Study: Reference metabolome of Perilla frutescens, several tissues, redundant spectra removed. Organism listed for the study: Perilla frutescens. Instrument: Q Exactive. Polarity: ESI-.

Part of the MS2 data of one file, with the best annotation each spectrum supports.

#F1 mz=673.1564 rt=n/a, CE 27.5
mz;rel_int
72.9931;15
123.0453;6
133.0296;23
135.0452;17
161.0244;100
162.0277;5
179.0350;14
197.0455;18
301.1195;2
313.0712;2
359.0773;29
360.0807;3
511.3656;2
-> Ion C35H29O14-, likely [M-H]- of C35H30O14; structure open. Estimated probability 0.93.
Fragment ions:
72.9931 C2HO3-
123.0453 C7H7O2-
133.0296 C8H5O2-
135.0452 C8H7O2-
161.0244 C9H5O3-
179.0350 C9H7O4-
197.0455 C9H9O5-
359.0773 C18H15O8-

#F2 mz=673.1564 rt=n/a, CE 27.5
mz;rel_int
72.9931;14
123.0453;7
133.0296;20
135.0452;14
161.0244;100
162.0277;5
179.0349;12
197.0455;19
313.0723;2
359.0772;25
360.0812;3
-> Ion C35H29O14-, likely [M-H]- of C35H30O14; structure open. Estimated probability 0.93.
Fragment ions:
72.9931 C2HO3-
123.0453 C7H7O2-
133.0296 C8H5O2-
135.0452 C8H7O2-
161.0244 C9H5O3-
179.0349 C9H7O4-
197.0455 C9H9O5-
359.0772 C18H15O8-

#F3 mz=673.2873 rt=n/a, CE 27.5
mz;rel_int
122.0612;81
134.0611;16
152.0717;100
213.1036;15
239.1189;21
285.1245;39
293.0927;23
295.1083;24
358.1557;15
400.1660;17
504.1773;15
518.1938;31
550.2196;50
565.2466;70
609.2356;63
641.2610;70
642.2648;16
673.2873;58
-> Ion C36H41N4O9-, likely [M-H]- of C36H42N4O9; structure open. Class: Tetrapyrroles and derivatives. Estimated probability 1.00.
Fragment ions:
122.0612 C7H8NO-
134.0611 C8H8NO-
152.0717 C8H10NO2-
213.1036 C13H13N2O-
239.1189 C15H15N2O-
285.1245 C16H17N2O3-
400.1660 C21H24N2O6-•
504.1773 C27H26N3O7-
518.1938 C28H28N3O7-
550.2196 C29H32N3O8-
609.2356 C34H33N4O7- (loss of C2H8O2)
673.2873 C36H41N4O9- precursor

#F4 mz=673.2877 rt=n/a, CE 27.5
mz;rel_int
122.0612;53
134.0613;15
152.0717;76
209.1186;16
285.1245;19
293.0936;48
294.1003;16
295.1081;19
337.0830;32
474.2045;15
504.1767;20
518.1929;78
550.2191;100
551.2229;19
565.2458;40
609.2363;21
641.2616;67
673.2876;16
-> Ion C36H41N4O9-, likely [M-H]- of C36H42N4O9; structure open. Class: Tetrapyrroles and derivatives. Estimated probability 0.98.
Fragment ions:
122.0612 C7H8NO-
134.0613 C8H8NO-
152.0717 C8H10NO2-
209.1186 C12H17O3-
285.1245 C16H17N2O3-
293.0936 C17H13N2O3-
337.0830 C18H13N2O5-
474.2045 C27H28N3O5-
550.2191 C29H32N3O8-
609.2363 C34H33N4O7- (loss of C2H8O2)
641.2616 C35H37N4O8- (loss of CH4O)
673.2876 C36H41N4O9- precursor

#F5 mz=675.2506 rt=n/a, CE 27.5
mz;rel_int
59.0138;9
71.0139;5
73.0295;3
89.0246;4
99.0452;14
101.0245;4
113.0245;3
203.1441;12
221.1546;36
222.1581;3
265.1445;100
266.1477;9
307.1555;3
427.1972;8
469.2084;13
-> Ion formula C30H43O17-; adduct and structure open. Estimated probability 0.96.
Fragment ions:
59.0138 C2H3O2-
71.0139 C3H3O2-
89.0246 C3H5O3-
99.0452 C5H7O2-
203.1441 C14H19O-
221.1546 C14H21O2-
265.1445 C15H21O4-
427.1972 C21H31O9-
469.2084 C23H33O10-

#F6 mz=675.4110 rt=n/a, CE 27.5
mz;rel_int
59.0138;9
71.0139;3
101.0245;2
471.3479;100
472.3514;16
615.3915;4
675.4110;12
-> Ion C38H59O10-, likely [M-H]- of C38H60O10; structure open. Class: Prenol lipids. Estimated probability 0.96.
Chance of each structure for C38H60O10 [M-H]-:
CC(=O)OCC1OC(OC2CCC3(C)C(CCC4(C)C3CC=C3C5CC(C)(C)CCC5(C(=O)O)CCC34C)C2(C)CO)C(O)C(O)C1O (13%)
other (87%)
Fragment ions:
59.0138 C2H3O2-
471.3479 C30H47O4-
675.4110 C38H59O10- precursor

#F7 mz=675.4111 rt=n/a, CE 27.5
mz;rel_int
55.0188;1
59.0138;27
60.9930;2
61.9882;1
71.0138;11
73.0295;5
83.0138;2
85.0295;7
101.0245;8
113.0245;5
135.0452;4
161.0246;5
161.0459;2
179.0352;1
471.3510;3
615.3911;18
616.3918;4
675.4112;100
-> Ion formula C38H59O10-; adduct and structure open. Estimated probability 0.99.
Fragment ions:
55.0188 C3H3O-
59.0138 C2H3O2-
60.9930 CHO3-
71.0138 C3H3O2-
73.0295 C3H5O2-
83.0138 C4H3O2-
85.0295 C4H5O2-
101.0245 C4H5O3-
113.0245 C5H5O3-
135.0452 C8H7O2-
161.0246 C9H5O3-
161.0459 C6H9O5-
179.0352 C9H7O4-
615.3911 C36H55O8- (loss of C2H4O2)
675.4112 C38H59O10- precursor

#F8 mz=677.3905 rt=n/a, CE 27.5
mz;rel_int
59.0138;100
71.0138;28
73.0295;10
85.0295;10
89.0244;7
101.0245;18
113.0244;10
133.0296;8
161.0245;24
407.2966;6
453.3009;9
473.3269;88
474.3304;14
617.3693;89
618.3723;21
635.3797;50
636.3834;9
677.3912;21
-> Ion formula C37H57O11-; adduct and structure open. Estimated probability 1.00.
Fragment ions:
59.0138 C2H3O2-
71.0138 C3H3O2-
73.0295 C3H5O2-
85.0295 C4H5O2-
89.0244 C3H5O3-
101.0245 C4H5O3-
113.0244 C5H5O3-
133.0296 C8H5O2-
161.0245 C9H5O3-
407.2966 C28H39O2-
453.3009 C29H41O4-
617.3693 C35H53O9- (loss of C2H4O2)
635.3797 C35H55O10- (loss of C2H2O)
677.3912 C37H57O11- precursor

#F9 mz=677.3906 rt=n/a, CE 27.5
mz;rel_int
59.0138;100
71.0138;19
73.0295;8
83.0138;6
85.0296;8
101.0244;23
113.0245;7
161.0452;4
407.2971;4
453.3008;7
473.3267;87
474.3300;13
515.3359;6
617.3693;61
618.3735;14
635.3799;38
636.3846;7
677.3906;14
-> Ion formula C37H57O11-; adduct and structure open. Estimated probability 1.00.
Fragment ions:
59.0138 C2H3O2-
71.0138 C3H3O2-
73.0295 C3H5O2-
83.0138 C4H3O2-
85.0296 C4H5O2-
101.0244 C4H5O3-
113.0245 C5H5O3-
161.0452 C6H9O5-
453.3008 C29H41O4-
617.3693 C35H53O9- (loss of C2H4O2)
635.3799 C35H55O10- (loss of C2H2O)
677.3906 C37H57O11- precursor

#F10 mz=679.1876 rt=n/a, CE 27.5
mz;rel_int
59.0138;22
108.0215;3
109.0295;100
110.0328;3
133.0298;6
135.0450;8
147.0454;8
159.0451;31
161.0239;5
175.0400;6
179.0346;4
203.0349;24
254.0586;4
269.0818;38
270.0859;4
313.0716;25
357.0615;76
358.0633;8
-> Ion C31H35O17-, likely [M-H]- of C31H36O17; structure open. Estimated probability 0.95.
Fragment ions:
59.0138 C2H3O2-
109.0295 C6H5O2-
133.0298 C8H5O2-
135.0450 C8H7O2-
147.0454 C9H7O2-
159.0451 C10H7O2-
161.0239 C9H5O3-
175.0400 C10H7O3-
179.0346 C9H7O4-
203.0349 C11H7O4-
269.0818 C16H13O4-
313.0716 C17H13O6-
357.0615 C18H13O8-

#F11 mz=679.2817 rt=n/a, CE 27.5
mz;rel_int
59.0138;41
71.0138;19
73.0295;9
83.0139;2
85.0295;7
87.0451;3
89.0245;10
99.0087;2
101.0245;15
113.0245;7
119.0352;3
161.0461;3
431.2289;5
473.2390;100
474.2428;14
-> Best ion formula, uncertain: C30H47O17-. Estimated probability 0.65.
Fragment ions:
59.0138 C2H3O2-
71.0138 C3H3O2-
73.0295 C3H5O2-
85.0295 C4H5O2-
89.0245 C3H5O3-
101.0245 C4H5O3-
113.0245 C5H5O3-
431.2289 C21H35O9-
473.2390 C23H37O10-

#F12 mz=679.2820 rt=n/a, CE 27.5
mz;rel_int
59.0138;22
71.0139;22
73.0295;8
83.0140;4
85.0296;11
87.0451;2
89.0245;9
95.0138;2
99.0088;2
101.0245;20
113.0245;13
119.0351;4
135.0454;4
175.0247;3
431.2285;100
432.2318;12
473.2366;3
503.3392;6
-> Ion formula C30H47O17-; adduct and structure open. Estimated probability 0.93.
Fragment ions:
59.0138 C2H3O2-
71.0139 C3H3O2-
73.0295 C3H5O2-
83.0140 C4H3O2-
85.0296 C4H5O2-
89.0245 C3H5O3-
101.0245 C4H5O3-
113.0245 C5H5O3-
135.0454 C8H7O2-
431.2285 C21H35O9-

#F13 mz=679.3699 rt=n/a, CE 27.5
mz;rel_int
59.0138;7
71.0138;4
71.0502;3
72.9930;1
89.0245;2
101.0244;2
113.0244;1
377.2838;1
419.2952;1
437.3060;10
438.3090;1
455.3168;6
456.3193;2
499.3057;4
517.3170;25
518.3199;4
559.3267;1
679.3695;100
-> Putatively Suavissimoside R1 (C36H56O12, [M-H]-): CC1CCC2(C(=O)OC3OC(CO)C(O)C(O)C3O)CCC3(C)C(=CCC4C5(C)CC(O)C(O)C(C)(C(=O)O)C5CCC43C)C2C1(C)O Isomers are not excluded.
Fragment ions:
59.0138 C2H3O2-
71.0138 C3H3O2-
71.0502 C4H7O-
89.0245 C3H5O3-
101.0244 C4H5O3-
113.0244 C5H5O3-
437.3060 C29H41O3-
455.3168 C29H43O4-
517.3170 C30H45O7-
679.3695 C36H55O12- precursor

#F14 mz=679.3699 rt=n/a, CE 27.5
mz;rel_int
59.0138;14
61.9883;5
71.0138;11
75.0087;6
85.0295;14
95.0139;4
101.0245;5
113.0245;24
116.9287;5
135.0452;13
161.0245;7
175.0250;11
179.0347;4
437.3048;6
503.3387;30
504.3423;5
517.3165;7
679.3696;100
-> Ion formula C36H55O12-; adduct and structure open. Estimated probability 0.99.
Fragment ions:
59.0138 C2H3O2-
71.0138 C3H3O2-
75.0087 C2H3O3-
85.0295 C4H5O2-
95.0139 C5H3O2-
101.0245 C4H5O3-
113.0245 C5H5O3-
135.0452 C8H7O2-
161.0245 C9H5O3-
175.0250 C6H7O6-
179.0347 C9H7O4-
503.3387 C30H47O6-
679.3696 C36H55O12- precursor

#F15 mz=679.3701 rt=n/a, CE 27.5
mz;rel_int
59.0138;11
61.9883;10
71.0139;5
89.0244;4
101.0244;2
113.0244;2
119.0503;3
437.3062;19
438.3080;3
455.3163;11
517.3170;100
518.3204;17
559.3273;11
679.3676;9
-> Putatively Suavissimoside R1 (C36H56O12, [M-H]-): CC1CCC2(C(=O)OC3OC(CO)C(O)C(O)C3O)CCC3(C)C(=CCC4C5(C)CC(O)C(O)C(C)(C(=O)O)C5CCC43C)C2C1(C)O Ambiguous: Glucopyranose, 1-O-[(2alpha,3beta,5xi,9xi,18xi)-2,3,19,24-tetrahydroxy-24,28-dioxoolean-12-en-28-yl]- (CC1(C)CCC2(C(=O)OC3OC(CO)C(O)C(O)C3O)CCC3(C)C(=CCC4C5(C)CC(O)C(O)C(C)(C(=O)O)C5CCC43C)C2C1O) fits too. Belongs to Lipids and lipid-like molecules > Prenol lipids.
Fragment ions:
59.0138 C2H3O2-
71.0139 C3H3O2-
89.0244 C3H5O3-
101.0244 C4H5O3-
113.0244 C5H5O3-
437.3062 C29H41O3-
517.3170 C30H45O7-
559.3273 C32H47O8-
679.3676 C36H55O12- precursor

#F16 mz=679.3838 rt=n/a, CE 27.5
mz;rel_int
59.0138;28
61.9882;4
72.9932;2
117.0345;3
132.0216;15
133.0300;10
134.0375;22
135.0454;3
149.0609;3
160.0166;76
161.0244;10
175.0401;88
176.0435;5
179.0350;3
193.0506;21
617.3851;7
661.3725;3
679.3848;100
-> Ion C40H55O9-, likely [M-H]- of C40H56O9; structure open. Estimated probability 0.98.
Fragment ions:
59.0138 C2H3O2-
133.0300 C8H5O2-
134.0375 C8H6O2-•
161.0244 C9H5O3-
175.0401 C10H7O3-
193.0506 C10H9O4-
617.3851 C39H53O6- (loss of CH2O3)
679.3848 C40H55O9- precursor

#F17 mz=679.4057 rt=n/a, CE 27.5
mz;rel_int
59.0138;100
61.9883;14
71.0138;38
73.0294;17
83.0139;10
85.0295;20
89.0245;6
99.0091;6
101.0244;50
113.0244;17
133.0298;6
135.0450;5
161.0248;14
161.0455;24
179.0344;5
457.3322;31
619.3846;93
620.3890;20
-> Ion formula C37H59O11-; adduct and structure open. Estimated probability 0.99.
Fragment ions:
59.0138 C2H3O2-
71.0138 C3H3O2-
73.0294 C3H5O2-
83.0139 C4H3O2-
85.0295 C4H5O2-
89.0245 C3H5O3-
99.0091 C4H3O3-
101.0244 C4H5O3-
113.0244 C5H5O3-
133.0298 C8H5O2-
135.0450 C8H7O2-
161.0248 C9H5O3-
161.0455 C6H9O5-
457.3322 C29H45O4-

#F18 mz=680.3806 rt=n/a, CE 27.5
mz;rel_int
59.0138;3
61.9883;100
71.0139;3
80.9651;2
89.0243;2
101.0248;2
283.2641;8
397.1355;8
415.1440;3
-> No confident match or formula.

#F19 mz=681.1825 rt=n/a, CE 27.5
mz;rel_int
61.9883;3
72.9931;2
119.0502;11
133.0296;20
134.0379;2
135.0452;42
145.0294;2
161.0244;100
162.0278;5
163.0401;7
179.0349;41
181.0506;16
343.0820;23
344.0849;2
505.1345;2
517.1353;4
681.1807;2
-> Ion C34H33O15-, likely [M-H]- of C34H34O15; structure open. Estimated probability 0.99.
Fragment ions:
119.0502 C8H7O-
133.0296 C8H5O2-
135.0452 C8H7O2-
161.0244 C9H5O3-
163.0401 C9H7O3-
179.0349 C9H7O4-
181.0506 C9H9O4-
517.1353 C25H25O12-
681.1807 C34H33O15- precursor

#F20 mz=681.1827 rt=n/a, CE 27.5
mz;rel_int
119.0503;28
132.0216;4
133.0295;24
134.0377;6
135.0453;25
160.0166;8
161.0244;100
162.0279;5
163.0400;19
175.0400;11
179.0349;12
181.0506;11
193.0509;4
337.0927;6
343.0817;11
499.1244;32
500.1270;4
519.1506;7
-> Ion C34H33O15-, likely [M-H]- of C34H34O15; structure open. Estimated probability 0.99.
Fragment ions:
119.0503 C8H7O-
133.0295 C8H5O2-
135.0453 C8H7O2-
161.0244 C9H5O3-
163.0400 C9H7O3-
175.0400 C10H7O3-
179.0349 C9H7O4-
181.0506 C9H9O4-
193.0509 C10H9O4-
499.1244 C25H23O11-
519.1506 C25H27O12-

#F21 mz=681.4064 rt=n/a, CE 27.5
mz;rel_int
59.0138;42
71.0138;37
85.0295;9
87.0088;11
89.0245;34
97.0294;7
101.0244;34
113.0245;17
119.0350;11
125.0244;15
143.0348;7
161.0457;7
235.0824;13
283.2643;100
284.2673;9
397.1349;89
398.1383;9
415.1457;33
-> Ion formula C33H61O14-; adduct and structure open. Estimated probability 0.99.
Fragment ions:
59.0138 C2H3O2-
71.0138 C3H3O2-
85.0295 C4H5O2-
87.0088 C3H3O3-
89.0245 C3H5O3-
97.0294 C5H5O2-
101.0244 C4H5O3-
113.0245 C5H5O3-
119.0350 C4H7O4-
125.0244 C6H5O3-
143.0348 C6H7O4-
161.0457 C6H9O5-
235.0824 C9H15O7-
283.2643 C18H35O2-
397.1349 C15H25O12-
415.1457 C15H27O13-

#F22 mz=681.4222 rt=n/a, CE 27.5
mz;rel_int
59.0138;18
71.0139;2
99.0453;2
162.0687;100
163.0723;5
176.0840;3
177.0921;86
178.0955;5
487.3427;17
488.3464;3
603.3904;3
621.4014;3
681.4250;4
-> No annotation.

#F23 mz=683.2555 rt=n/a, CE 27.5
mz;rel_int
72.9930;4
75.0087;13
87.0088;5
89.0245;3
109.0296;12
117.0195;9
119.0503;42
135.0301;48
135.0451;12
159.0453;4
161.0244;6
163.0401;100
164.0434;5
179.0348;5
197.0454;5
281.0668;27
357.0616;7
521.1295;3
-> Ion formula C32H43O16-; adduct and structure open. Estimated probability 0.95.
Fragment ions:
72.9930 C2HO3-
75.0087 C2H3O3-
87.0088 C3H3O3-
109.0296 C6H5O2-
117.0195 C4H5O4-
119.0503 C8H7O-
135.0301 C4H7O5-
135.0451 C8H7O2-
159.0453 C10H7O2-
161.0244 C9H5O3-
163.0401 C9H7O3-
179.0348 C9H7O4-
197.0454 C9H9O5-
281.0668 C13H13O7-
357.0616 C18H13O8-

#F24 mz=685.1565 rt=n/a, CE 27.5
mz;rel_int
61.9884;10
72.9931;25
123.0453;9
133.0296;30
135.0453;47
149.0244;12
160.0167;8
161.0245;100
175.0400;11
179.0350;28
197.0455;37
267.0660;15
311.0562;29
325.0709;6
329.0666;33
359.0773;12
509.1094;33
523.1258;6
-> Ion C36H29O14-, likely [M-H]- of C36H30O14; structure open. Estimated probability 0.96.
Fragment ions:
72.9931 C2HO3-
123.0453 C7H7O2-
133.0296 C8H5O2-
135.0453 C8H7O2-
149.0244 C8H5O3-
161.0245 C9H5O3-
175.0400 C10H7O3-
179.0350 C9H7O4-
197.0455 C9H9O5-
267.0660 C16H11O4-
311.0562 C17H11O6-
329.0666 C17H13O7-
359.0773 C18H15O8-
509.1094 C26H21O11-
523.1258 C27H23O11-

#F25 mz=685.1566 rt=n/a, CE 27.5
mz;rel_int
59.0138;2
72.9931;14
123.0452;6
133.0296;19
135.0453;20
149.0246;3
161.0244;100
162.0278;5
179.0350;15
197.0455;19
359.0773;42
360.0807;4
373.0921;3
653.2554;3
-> Ion C36H29O14-, likely [M-H]- of C36H30O14; structure open. Estimated probability 0.95.
Fragment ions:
72.9931 C2HO3-
123.0452 C7H7O2-
133.0296 C8H5O2-
135.0453 C8H7O2-
161.0244 C9H5O3-
179.0350 C9H7O4-
197.0455 C9H9O5-
359.0773 C18H15O8-

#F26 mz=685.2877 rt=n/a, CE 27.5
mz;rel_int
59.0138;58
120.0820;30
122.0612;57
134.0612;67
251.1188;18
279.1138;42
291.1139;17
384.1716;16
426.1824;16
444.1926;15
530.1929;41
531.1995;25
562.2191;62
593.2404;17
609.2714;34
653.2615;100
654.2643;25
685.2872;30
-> Ion C37H41N4O9-, likely [M-H]- of C37H42N4O9; structure open. Class: Tetrapyrroles and derivatives. Estimated probability 1.00.
Chance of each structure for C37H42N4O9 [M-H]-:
C=CC1=C(C)C(Cc2[nH]c(C3c4[nH]c(Cc5[nH]c(C=O)c(C)c5CCOC(C)=O)c(C)c4C(=O)C3C(=O)OC)c(CCC(=O)O)c2C)NC1=O (in silico) (17%)
other (83%)
Fragment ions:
59.0138 C2H3O2-
120.0820 C8H10N-
122.0612 C7H8NO-
134.0612 C8H8NO-
251.1188 C16H15N2O-
279.1138 C17H15N2O2-
291.1139 C18H15N2O2-
384.1716 C24H22N3O2-
426.1824 C26H24N3O3-
444.1926 C26H26N3O4-
593.2404 C34H33N4O6- (loss of C3H8O3)
653.2615 C36H37N4O8- (loss of CH4O)
685.2872 C37H41N4O9- precursor

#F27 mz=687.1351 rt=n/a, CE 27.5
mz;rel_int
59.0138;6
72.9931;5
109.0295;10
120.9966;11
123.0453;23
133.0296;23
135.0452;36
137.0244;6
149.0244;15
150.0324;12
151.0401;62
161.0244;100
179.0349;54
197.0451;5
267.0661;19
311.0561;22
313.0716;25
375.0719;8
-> Ion C35H27O15-, likely [M-H]- of C35H28O15; structure open. Estimated probability 0.97.
Fragment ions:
59.0138 C2H3O2-
72.9931 C2HO3-
109.0295 C6H5O2-
123.0453 C7H7O2-
133.0296 C8H5O2-
135.0452 C8H7O2-
137.0244 C7H5O3-
149.0244 C8H5O3-
150.0324 C8H6O3-•
151.0401 C8H7O3-
161.0244 C9H5O3-
179.0349 C9H7O4-
197.0451 C9H9O5-
267.0661 C16H11O4-
311.0561 C17H11O6-
313.0716 C17H13O6-
375.0719 C18H15O9-

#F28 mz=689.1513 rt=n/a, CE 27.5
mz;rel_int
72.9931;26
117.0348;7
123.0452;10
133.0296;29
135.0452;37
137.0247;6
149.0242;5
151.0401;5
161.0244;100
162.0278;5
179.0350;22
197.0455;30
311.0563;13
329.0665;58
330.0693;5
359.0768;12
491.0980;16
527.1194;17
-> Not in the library, but it fragments like Sagerinic acid (O=C(O)C(Cc1ccc(O)c(O)c1)OC(=O)C1C(C(=O)OC(Cc2ccc(O)c(O)c2)C(=O)O)C(c2ccc(O)c(O)c2)C1c1ccc(O)c(O)c1) offset by -30.0106 = -CH2O. That gives C35H30O15 ([M-H]-). The link is tentative.
Fragment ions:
72.9931 C2HO3-
123.0452 C7H7O2-
133.0296 C8H5O2-
135.0452 C8H7O2-
149.0242 C8H5O3-
151.0401 C8H7O3-
161.0244 C9H5O3-
179.0350 C9H7O4-
197.0455 C9H9O5-
311.0563 C17H11O6-
329.0665 C17H13O7-

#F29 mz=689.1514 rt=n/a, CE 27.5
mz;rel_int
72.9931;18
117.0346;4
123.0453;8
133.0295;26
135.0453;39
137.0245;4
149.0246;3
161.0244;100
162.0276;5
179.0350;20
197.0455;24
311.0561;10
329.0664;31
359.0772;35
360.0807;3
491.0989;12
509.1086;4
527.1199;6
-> Ion formula C35H29O15-; adduct and structure open. Estimated probability 1.00.
Fragment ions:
72.9931 C2HO3-
117.0346 C8H5O-
123.0453 C7H7O2-
133.0295 C8H5O2-
135.0453 C8H7O2-
161.0244 C9H5O3-
179.0350 C9H7O4-
197.0455 C9H9O5-
311.0561 C17H11O6-
359.0772 C18H15O8-
491.0989 C26H19O10-
527.1199 C26H23O12-
